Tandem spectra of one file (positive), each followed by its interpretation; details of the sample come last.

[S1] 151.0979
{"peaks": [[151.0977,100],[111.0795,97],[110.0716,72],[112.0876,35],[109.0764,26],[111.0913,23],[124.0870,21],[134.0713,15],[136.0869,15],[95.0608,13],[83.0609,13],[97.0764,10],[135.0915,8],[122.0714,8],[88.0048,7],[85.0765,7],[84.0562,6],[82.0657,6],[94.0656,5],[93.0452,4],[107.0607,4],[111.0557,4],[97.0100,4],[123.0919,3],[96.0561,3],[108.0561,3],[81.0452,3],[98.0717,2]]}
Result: Ion formula C7H11N4+; adduct and structure open. (p = 0.99). RT = 436 s.
Fragment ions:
m/z 82.0657 C5H8N+ (C2H3N3 lost)
m/z 83.0609 C4H7N2+ (C3H4N2 lost)
m/z 84.0562 C3H6N3+ (C4H5N lost)
m/z 85.0765 C4H9N2+ (C3H2N2 lost)
m/z 93.0452 C5H5N2+ (C2H6N2 lost)
m/z 94.0656 C6H8N+ (CH3N3 lost)
m/z 95.0608 C5H7N2+ (C2H4N2 lost)
m/z 97.0764 C5H9N2+ (C2H2N2 lost)
m/z 107.0607 C6H7N2+ (CH4N2 lost)
m/z 109.0764 C6H9N2+ (CH2N2 lost)
m/z 110.0716 C5H8N3+ (C2H3N lost)
m/z 111.0913 C6H11N2+ (CN2 lost)
m/z 112.0876 C5H10N3+ (C2HN lost)
m/z 122.0714 C6H8N3+ (CH3N lost)
m/z 124.0870 C6H10N3+ (HCN lost)
m/z 134.0713 C7H8N3+ (NH3 lost)
m/z 151.0977 C7H11N4+ precursor

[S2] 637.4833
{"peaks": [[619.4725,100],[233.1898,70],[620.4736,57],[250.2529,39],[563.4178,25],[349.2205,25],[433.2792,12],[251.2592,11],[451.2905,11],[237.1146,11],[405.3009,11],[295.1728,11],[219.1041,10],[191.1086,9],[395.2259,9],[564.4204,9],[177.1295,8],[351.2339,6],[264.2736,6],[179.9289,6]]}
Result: No annotation. RT = 430 s

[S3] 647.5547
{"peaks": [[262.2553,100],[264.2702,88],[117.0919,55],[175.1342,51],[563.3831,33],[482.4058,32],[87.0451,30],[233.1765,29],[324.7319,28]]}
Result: Unassigned. RT = 429 s

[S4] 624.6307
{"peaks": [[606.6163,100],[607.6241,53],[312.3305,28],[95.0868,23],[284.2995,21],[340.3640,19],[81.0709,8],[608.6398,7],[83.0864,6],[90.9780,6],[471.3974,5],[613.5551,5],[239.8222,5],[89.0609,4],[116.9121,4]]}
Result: Lipid Cer 40:0;O2 (C40H81NO3, [M+H]+); chains and positions are not fixed. (p = 0.93). RT = 436 s.
Fragment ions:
m/z 81.0709 C6H9+
m/z 83.0864 C6H11+
m/z 606.6163 C40H80NO2+ (H2O lost)

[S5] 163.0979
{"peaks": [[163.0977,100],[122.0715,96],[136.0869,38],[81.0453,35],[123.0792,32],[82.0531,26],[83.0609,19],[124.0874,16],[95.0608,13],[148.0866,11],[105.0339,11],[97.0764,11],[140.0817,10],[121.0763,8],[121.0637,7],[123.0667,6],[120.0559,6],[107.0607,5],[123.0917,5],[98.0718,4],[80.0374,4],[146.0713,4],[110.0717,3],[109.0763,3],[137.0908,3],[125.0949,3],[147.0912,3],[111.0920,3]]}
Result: Ion formula C8H11N4+; adduct and structure open. (p = 1.00). RT = 435 s.
Fragment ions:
m/z 81.0453 C4H5N2+ (C4H6N2 lost)
m/z 83.0609 C4H7N2+ (C4H4N2 lost)
m/z 95.0608 C5H7N2+ (C3H4N2 lost)
m/z 97.0764 C5H9N2+ (C3H2N2 lost)
m/z 98.0718 C4H8N3+ (C4H3N lost)
m/z 107.0607 C6H7N2+ (C2H4N2 lost)
m/z 120.0559 C6H6N3+ (C2H5N lost)
m/z 121.0763 C7H9N2+ (CH2N2 lost)
m/z 122.0715 C6H8N3+ (C2H3N lost)
m/z 123.0667 C5H7N4+ (C3H4 lost)
m/z 123.0792 C6H9N3+•
m/z 123.0917 C7H11N2+ (CN2 lost)
m/z 124.0874 C6H10N3+ (C2HN lost)
m/z 136.0869 C7H10N3+ (HCN lost)
m/z 163.0977 C8H11N4+ precursor

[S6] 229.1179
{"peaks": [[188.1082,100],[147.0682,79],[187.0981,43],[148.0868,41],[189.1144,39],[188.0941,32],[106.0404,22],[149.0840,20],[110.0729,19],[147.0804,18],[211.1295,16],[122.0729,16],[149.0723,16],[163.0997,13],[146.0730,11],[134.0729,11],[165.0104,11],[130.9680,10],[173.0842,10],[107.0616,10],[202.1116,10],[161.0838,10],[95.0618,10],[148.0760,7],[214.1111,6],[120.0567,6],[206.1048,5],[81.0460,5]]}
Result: Not annotated. RT = 427 s

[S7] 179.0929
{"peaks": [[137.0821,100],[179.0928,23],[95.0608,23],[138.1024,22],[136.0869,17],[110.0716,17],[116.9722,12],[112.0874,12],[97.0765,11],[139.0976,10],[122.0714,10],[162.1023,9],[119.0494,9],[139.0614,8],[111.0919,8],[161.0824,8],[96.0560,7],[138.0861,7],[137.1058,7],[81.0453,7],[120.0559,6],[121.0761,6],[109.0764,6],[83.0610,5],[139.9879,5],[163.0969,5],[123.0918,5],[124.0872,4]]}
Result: Ion formula C8H11N4O+; adduct and structure open. (p = 0.96). RT = 428 s.
Fragment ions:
m/z 81.0453 C4H5N2+ (C4H6N2O lost)
m/z 83.0610 C4H7N2+ (C4H4N2O lost)
m/z 95.0608 C5H7N2+ (C3H4N2O lost)
m/z 96.0560 C4H6N3+ (C4H5NO lost)
m/z 97.0765 C5H9N2+ (C3H2N2O lost)
m/z 109.0764 C6H9N2+ (C2H2N2O lost)
m/z 110.0716 C5H8N3+ (C3H3NO lost)
m/z 111.0919 C6H11N2+ (C2N2O lost)
m/z 112.0874 C5H10N3+ (C3HNO lost)
m/z 120.0559 C6H6N3+ (C2H5NO lost)
m/z 121.0761 C7H9N2+ (CH2N2O lost)
m/z 122.0714 C6H8N3+ (C2H3NO lost)
m/z 123.0918 C7H11N2+ (CN2O lost)
m/z 136.0869 C7H10N3+ (HNCO lost)
m/z 137.0821 C6H9N4+ (C2H2O lost)
m/z 139.0614 C5H7N4O+ (C3H4 lost)
m/z 161.0824 C8H9N4+ (H2O lost)
m/z 179.0928 C8H11N4O+ precursor

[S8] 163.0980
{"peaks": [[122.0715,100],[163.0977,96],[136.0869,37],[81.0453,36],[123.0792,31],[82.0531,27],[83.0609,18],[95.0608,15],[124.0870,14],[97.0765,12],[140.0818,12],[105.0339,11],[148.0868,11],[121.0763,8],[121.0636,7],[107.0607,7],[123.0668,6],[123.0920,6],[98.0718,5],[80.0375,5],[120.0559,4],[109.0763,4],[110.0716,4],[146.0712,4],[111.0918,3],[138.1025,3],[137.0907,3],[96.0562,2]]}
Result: Ion formula C8H11N4+; adduct and structure open. (p = 1.00). RT = 429 s.
Fragment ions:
m/z 81.0453 C4H5N2+ (C4H6N2 lost)
m/z 83.0609 C4H7N2+ (C4H4N2 lost)
m/z 95.0608 C5H7N2+ (C3H4N2 lost)
m/z 97.0765 C5H9N2+ (C3H2N2 lost)
m/z 98.0718 C4H8N3+ (C4H3N lost)
m/z 107.0607 C6H7N2+ (C2H4N2 lost)
m/z 109.0763 C6H9N2+ (C2H2N2 lost)
m/z 110.0716 C5H8N3+ (C3H3N lost)
m/z 120.0559 C6H6N3+ (C2H5N lost)
m/z 121.0763 C7H9N2+ (CH2N2 lost)
m/z 122.0715 C6H8N3+ (C2H3N lost)
m/z 123.0668 C5H7N4+ (C3H4 lost)
m/z 123.0792 C6H9N3+•
m/z 123.0920 C7H11N2+ (CN2 lost)
m/z 124.0870 C6H10N3+ (C2HN lost)
m/z 136.0869 C7H10N3+ (HCN lost)
m/z 163.0977 C8H11N4+ precursor

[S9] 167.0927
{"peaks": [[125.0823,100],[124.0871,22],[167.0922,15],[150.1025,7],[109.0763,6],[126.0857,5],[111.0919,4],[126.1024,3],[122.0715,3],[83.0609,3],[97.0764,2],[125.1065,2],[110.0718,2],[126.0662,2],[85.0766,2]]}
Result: Ion C7H11N4O+, likely [M+H]+ of C7H10N4O; structure open. (p = 0.95). RT = 432 s.
Fragment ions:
m/z 109.0763 C6H9N2+ (CH2N2O lost)
m/z 124.0871 C6H10N3+ (HNCO lost)
m/z 125.0823 C5H9N4+ (C2H2O lost)
m/z 167.0922 C7H11N4O+ precursor
Structure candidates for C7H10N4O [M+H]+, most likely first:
6% CC(=O)Nc1nc(C)nc(C)n1 (in silico)
5% CC(=O)Nc1nnc(C)c(C)n1 (in silico)
4% N-[6-(methylamino)pyrimidin-4-yl]acetamide, CNc1cc(NC(C)=O)ncn1
85% something else

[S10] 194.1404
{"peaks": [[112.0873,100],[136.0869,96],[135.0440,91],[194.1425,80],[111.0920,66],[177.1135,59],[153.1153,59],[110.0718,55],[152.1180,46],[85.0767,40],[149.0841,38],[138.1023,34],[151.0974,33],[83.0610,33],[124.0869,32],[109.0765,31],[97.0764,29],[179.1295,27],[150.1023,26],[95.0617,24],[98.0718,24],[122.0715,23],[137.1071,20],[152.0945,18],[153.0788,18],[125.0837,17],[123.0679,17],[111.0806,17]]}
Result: Ion formula C9H16N5+; adduct and structure open. (p = 0.99). RT = 432 s.
Fragment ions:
m/z 83.0610 C4H7N2+
m/z 85.0767 C4H9N2+
m/z 97.0764 C5H9N2+ (C4H7N3 lost)
m/z 98.0718 C4H8N3+ (C5H8N2 lost)
m/z 109.0765 C6H9N2+ (C3H7N3 lost)
m/z 110.0718 C5H8N3+ (C4H8N2 lost)
m/z 111.0920 C6H11N2+ (C3H5N3 lost)
m/z 112.0873 C5H10N3+ (C4H6N2 lost)
m/z 122.0715 C6H8N3+ (C3H8N2 lost)
m/z 124.0869 C6H10N3+ (C3H6N2 lost)
m/z 136.0869 C7H10N3+ (C2H6N2 lost)
m/z 137.1071 C8H13N2+ (CH3N3 lost)
m/z 138.1023 C7H12N3+ (C2H4N2 lost)
m/z 150.1023 C8H12N3+ (CH4N2 lost)
m/z 151.0974 C7H11N4+ (C2H5N lost)
m/z 152.1180 C8H14N3+ (CH2N2 lost)
m/z 194.1425 C9H16N5+ precursor

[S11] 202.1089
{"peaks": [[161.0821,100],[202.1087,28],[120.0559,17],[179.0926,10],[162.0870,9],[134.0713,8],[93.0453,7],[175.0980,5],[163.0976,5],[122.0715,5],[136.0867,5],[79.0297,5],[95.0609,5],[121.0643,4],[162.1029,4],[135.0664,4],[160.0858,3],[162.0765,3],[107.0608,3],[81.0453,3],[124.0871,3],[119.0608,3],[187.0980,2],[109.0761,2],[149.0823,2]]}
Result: Ion formula C10H12N5+; adduct and structure open. (p = 0.99). RT = 431 s.
Fragment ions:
m/z 79.0297 C4H3N2+
m/z 93.0453 C5H5N2+
m/z 95.0609 C5H7N2+
m/z 120.0559 C6H6N3+ (C4H6N2 lost)
m/z 122.0715 C6H8N3+ (C4H4N2 lost)
m/z 134.0713 C7H8N3+ (C3H4N2 lost)
m/z 136.0867 C7H10N3+ (C3H2N2 lost)
m/z 161.0821 C8H9N4+ (C2H3N lost)
m/z 163.0976 C8H11N4+ (C2HN lost)
m/z 175.0980 C9H11N4+ (HCN lost)
m/z 202.1087 C10H12N5+ precursor

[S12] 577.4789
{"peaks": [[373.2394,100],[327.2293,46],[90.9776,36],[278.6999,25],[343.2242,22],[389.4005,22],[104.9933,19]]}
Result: No confident match or formula. RT = 436 s

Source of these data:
Listed for the study as a whole: Homo sapiens, environmental samples
Acquired on: Orbitrap (Q-Exactive)
Preparation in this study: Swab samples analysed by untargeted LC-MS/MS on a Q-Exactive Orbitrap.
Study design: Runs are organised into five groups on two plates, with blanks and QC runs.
Material: swab
Accession: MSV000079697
